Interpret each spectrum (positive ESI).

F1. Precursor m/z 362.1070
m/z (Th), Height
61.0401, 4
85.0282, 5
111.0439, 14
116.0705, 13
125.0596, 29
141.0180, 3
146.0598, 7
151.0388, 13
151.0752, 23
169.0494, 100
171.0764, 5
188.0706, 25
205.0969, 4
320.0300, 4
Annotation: Ion formula C14H20NO10+; adduct and structure open. Estimated probability 0.99. Retention time: 52 s.
Peaks:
m/z 85.0282 C4H5O2+
m/z 111.0439 C6H7O2+
m/z 125.0596 C7H9O2+
m/z 151.0388 C8H7O3+
m/z 151.0752 C9H11O2+
m/z 169.0494 C8H9O4+ (loss of C6H11NO6)
m/z 188.0706 C11H10NO2+ (loss of C3H10O8)

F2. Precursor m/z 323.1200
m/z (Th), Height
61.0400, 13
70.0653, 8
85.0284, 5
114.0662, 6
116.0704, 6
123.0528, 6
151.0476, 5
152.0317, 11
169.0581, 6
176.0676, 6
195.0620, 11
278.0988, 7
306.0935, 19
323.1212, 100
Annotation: C13H20N2NaO6+; most likely C13H20N2O6 as [M+Na]+. No structure assigned. Estimated probability 0.92. Retention time: 53 s.
Peaks:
m/z 70.0653 C4H8N+
m/z 85.0284 C4H5O2+
m/z 116.0704 C5H10NO2+
m/z 123.0528 C4H8N2NaO+
m/z 151.0476 C5H8N2NaO2+ (loss of C8H12O4)
m/z 152.0317 C5H7NNaO3+ (loss of C8H13NO3)
m/z 169.0581 C5H10N2NaO3+ (loss of C8H10O3)
m/z 176.0676 C8H11NNaO2+ (loss of C5H9NO4)
m/z 278.0988 C12H17NNaO5+ (loss of CH3NO)
m/z 306.0935 C13H17NNaO6+ (loss of NH3)
m/z 323.1212 C13H20N2NaO6+ precursor

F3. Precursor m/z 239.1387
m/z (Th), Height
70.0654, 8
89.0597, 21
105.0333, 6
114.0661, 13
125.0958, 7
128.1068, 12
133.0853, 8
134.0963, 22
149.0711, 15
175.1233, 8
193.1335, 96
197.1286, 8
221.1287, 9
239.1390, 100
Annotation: C12H19N2O3+; most likely C12H18N2O3 as [M+H]+. No structure assigned. Estimated probability 0.84. Retention time: 53 s.
Peaks:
m/z 70.0654 C4H8N+ (loss of C8H11NO3)
m/z 105.0333 C7H5O+ (loss of C5H14N2O2)
m/z 125.0958 C8H13O+ (loss of C4H6N2O2)
m/z 128.1068 C7H14NO+ (loss of C5H5NO2)
m/z 134.0963 C9H12N+ (loss of C3H7NO3)
m/z 149.0711 C8H9N2O+ (loss of C4H10O2)
m/z 175.1233 C11H15N2+ (loss of CH2O2 + H2O)
m/z 193.1335 C11H17N2O+ (loss of CH2O2)
m/z 197.1286 C10H17N2O2+ (loss of C2H2O)
m/z 221.1287 C12H17N2O2+ (loss of H2O)
m/z 239.1390 C12H19N2O3+ precursor

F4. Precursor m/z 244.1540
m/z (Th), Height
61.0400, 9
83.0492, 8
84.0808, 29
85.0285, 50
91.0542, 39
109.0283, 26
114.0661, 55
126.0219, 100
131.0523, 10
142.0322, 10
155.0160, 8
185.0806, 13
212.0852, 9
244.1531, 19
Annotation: Lipid: CAR 5:1 (C12H21NO4, [M+H]+). Double-bond position and branching are not determined. Retention time: 54 s.
Peaks:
m/z 83.0492 C5H7O+ (loss of C7H15NO3)
m/z 84.0808 C5H10N+ (loss of C7H12O4)
m/z 85.0285 C4H5O2+ (loss of C8H17NO2)
m/z 91.0542 C7H7+ (loss of C5H15NO4)
m/z 109.0283 C6H5O2+ (loss of C6H17NO2)
m/z 185.0806 C9H13O4+ (loss of C3H9N)
m/z 244.1531 C12H22NO4+ precursor

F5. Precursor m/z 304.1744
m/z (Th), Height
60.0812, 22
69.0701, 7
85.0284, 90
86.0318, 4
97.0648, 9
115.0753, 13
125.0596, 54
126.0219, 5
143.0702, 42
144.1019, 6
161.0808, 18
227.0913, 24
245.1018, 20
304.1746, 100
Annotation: Lipid: CAR 7:1;O2 (C14H25NO6, [M+H]+). Retention time: 55 s.
Peaks:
m/z 60.0812 C3H10N+
m/z 69.0701 C5H9+
m/z 85.0284 C4H5O2+
m/z 97.0648 C6H9O+
m/z 115.0753 C6H11O2+ (loss of C8H15NO4)
m/z 125.0596 C7H9O2+ (loss of C7H17NO4)
m/z 143.0702 C7H11O3+ (loss of C7H15NO3)
m/z 144.1019 C7H14NO2+ (loss of C7H12O4)
m/z 161.0808 C7H13O4+ (loss of C7H13NO2)
m/z 227.0913 C11H15O5+ (loss of C3H11NO)
m/z 245.1018 C11H17O6+ (loss of C3H9N)
m/z 304.1746 C14H26NO6+ precursor

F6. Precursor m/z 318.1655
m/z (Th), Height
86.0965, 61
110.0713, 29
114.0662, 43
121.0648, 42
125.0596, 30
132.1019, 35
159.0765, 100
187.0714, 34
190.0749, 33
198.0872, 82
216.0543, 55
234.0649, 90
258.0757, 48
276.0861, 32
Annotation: C13H24N3O6+; most likely C13H23N3O6 as [M+H]+. No structure assigned. Estimated probability 0.95. Retention time: 56 s.
Peaks:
m/z 86.0965 C5H12N+
m/z 110.0713 C5H8N3+
m/z 114.0662 C4H8N3O+
m/z 121.0648 C8H9O+ (loss of C5H15N3O5)
m/z 125.0596 C7H9O2+ (loss of C6H15N3O4)
m/z 132.1019 C6H14NO2+ (loss of C7H10N2O4)
m/z 159.0765 C6H11N2O3+ (loss of C7H13NO3)
m/z 187.0714 C7H11N2O4+ (loss of C6H13NO2)
m/z 198.0872 C8H12N3O3+ (loss of C5H12O3)

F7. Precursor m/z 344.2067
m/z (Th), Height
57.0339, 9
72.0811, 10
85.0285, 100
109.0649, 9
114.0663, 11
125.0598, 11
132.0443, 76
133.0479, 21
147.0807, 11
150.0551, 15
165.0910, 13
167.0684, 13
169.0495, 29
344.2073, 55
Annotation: Lipid: CAR 10:2;O2 (C17H29NO6, [M+H]+). The places of the oxygens and of any double bond are not determined. Retention time: 56 s.
Peaks:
m/z 57.0339 C3H5O+
m/z 72.0811 C4H10N+
m/z 85.0285 C4H5O2+
m/z 109.0649 C7H9O+
m/z 125.0598 C7H9O2+
m/z 132.0443 C8H6NO+
m/z 147.0807 C10H11O+ (loss of C7H19NO5)
m/z 150.0551 C8H8NO2+ (loss of C9H22O4)
m/z 165.0910 C10H13O2+ (loss of C7H17NO4)
m/z 169.0495 C8H9O4+ (loss of C9H21NO2)
m/z 344.2073 C17H30NO6+ precursor

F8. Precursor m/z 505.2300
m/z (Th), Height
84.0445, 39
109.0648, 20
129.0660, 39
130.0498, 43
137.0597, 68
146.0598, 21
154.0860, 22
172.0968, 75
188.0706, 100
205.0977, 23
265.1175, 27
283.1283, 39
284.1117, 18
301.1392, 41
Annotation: C24H33N4O8+; most likely C24H32N4O8 as [M+H]+. No structure assigned. Class: Carboxylic acids and derivatives. Estimated probability 0.96. Retention time: 56 s.
Peaks:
m/z 84.0445 C4H6NO+
m/z 109.0648 C7H9O+
m/z 129.0660 C5H9N2O2+
m/z 130.0498 C5H8NO3+
m/z 137.0597 C8H9O2+
m/z 146.0598 C9H8NO+
m/z 154.0860 C8H12NO2+
m/z 172.0968 C8H14NO3+
m/z 188.0706 C11H10NO2+
m/z 205.0977 C11H13N2O2+
m/z 265.1175 C13H17N2O4+
m/z 283.1283 C13H19N2O5+
m/z 284.1117 C13H18NO6+
m/z 301.1392 C13H21N2O6+

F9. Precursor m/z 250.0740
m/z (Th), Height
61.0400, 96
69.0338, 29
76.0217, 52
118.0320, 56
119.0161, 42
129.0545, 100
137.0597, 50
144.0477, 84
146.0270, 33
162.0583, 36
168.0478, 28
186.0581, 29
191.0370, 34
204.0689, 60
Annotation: C9H16NO5S+; most likely C9H15NO5S as [M+H]+. No structure assigned. Estimated probability 0.99. Retention time: 58 s.
Candidates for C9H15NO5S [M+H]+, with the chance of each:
CC(=O)NC(CSCC(C)C(=O)O)C(=O)O 0.16
3-[(2R)-2-acetamido-2-carboxyethyl]sulfanylbutanoic acid, CC(=O)NC(CSC(C)CC(=O)O)C(=O)O 0.10
not listed 0.74
Peaks:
m/z 69.0338 C4H5O+ (loss of C5H11NO4S)
m/z 76.0217 C2H6NS+ (loss of C7H10O5)
m/z 118.0320 C4H8NOS+ (loss of C5H8O4)
m/z 119.0161 C4H7O2S+ (loss of C5H9NO3)
m/z 129.0545 C6H9O3+ (loss of C3H7NO2S)
m/z 137.0597 C8H9O2+ (loss of CH7NO3S)
m/z 144.0477 C6H10NOS+ (loss of C3H6O4)
m/z 146.0270 C5H8NO2S+ (loss of C4H8O3)
m/z 162.0583 C6H12NO2S+ (loss of C3H4O3)
m/z 168.0478 C8H10NOS+ (loss of CH6O4)
m/z 186.0581 C8H12NO2S+ (loss of CH2O2 + H2O)
m/z 191.0370 C7H11O4S+ (loss of C2H5NO)
m/z 204.0689 C8H14NO3S+ (loss of CH2O2)

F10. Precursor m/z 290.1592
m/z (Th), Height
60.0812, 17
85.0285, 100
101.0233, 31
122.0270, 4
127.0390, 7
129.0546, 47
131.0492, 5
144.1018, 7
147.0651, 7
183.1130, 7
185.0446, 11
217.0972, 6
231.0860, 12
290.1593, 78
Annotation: Level 3: CAR 6:1;O2 | C13H23NO6 | [M+H]+. Retention time: 59 s.
Peaks:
m/z 60.0812 C3H10N+
m/z 85.0285 C4H5O2+
m/z 101.0233 C4H5O3+ (loss of C9H19NO3)
m/z 127.0390 C6H7O3+ (loss of C7H17NO3)
m/z 129.0546 C6H9O3+ (loss of C7H15NO3)
m/z 131.0492 C9H7O+ (loss of C4H17NO5)
m/z 144.1018 C7H14NO2+ (loss of C6H10O4)
m/z 147.0651 C6H11O4+ (loss of C7H13NO2)
m/z 231.0860 C10H15O6+ (loss of C3H9N)
m/z 290.1593 C13H24NO6+ precursor

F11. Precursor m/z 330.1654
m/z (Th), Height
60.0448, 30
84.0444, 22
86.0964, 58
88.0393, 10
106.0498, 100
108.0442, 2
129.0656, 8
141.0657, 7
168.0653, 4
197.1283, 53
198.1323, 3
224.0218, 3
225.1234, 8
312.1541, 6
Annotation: Ion formula C14H24N3O6+; adduct and structure open. Estimated probability 1.00. Retention time: 62 s.
Candidates, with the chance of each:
Glu-Leu-Ser, CC(C)CC(NC(=O)C(N)CCC(=O)O)C(=O)NC(CO)C(=O)O as [M+H-H2O]+ 0.12
CC(C)CC(NC(=O)C1CCC(=O)N1)C(=O)NC(CO)C(=O)O as [M+H]+ (in silico) 0.07
Glu-Ile-Ser, CCC(C)C(NC(=O)C(N)CCC(=O)O)C(=O)NC(CO)C(=O)O as [M+H-H2O]+ 0.04
not listed 0.77
Peaks:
m/z 60.0448 C2H6NO+
m/z 84.0444 C4H6NO+
m/z 86.0964 C5H12N+
m/z 88.0393 C3H6NO2+
m/z 106.0498 C3H8NO3+
m/z 129.0656 C5H9N2O2+
m/z 141.0657 C6H9N2O2+ (loss of C8H15NO4)
m/z 168.0653 C8H10NO3+ (loss of C6H14N2O3)
m/z 197.1283 C10H17N2O2+ (loss of C4H7NO4)
m/z 225.1234 C11H17N2O3+ (loss of C3H7NO3)
m/z 312.1541 C14H22N3O5+ (loss of H2O)

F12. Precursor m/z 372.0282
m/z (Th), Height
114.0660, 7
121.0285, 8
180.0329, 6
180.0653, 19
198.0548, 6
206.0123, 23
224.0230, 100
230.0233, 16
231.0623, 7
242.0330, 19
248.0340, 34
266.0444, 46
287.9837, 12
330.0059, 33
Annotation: Unknown. Retention time: 63 s.

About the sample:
Organism: Homo sapiens
Mass spectrometer: Q Exactive
Preparation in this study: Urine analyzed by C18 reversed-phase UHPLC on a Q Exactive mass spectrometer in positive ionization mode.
Method: C18 RP-UHPLC positive mode, Q Exactive
Clinical group: type 1 diabetes
Material: urine
Title: SEED Grants - - Urine
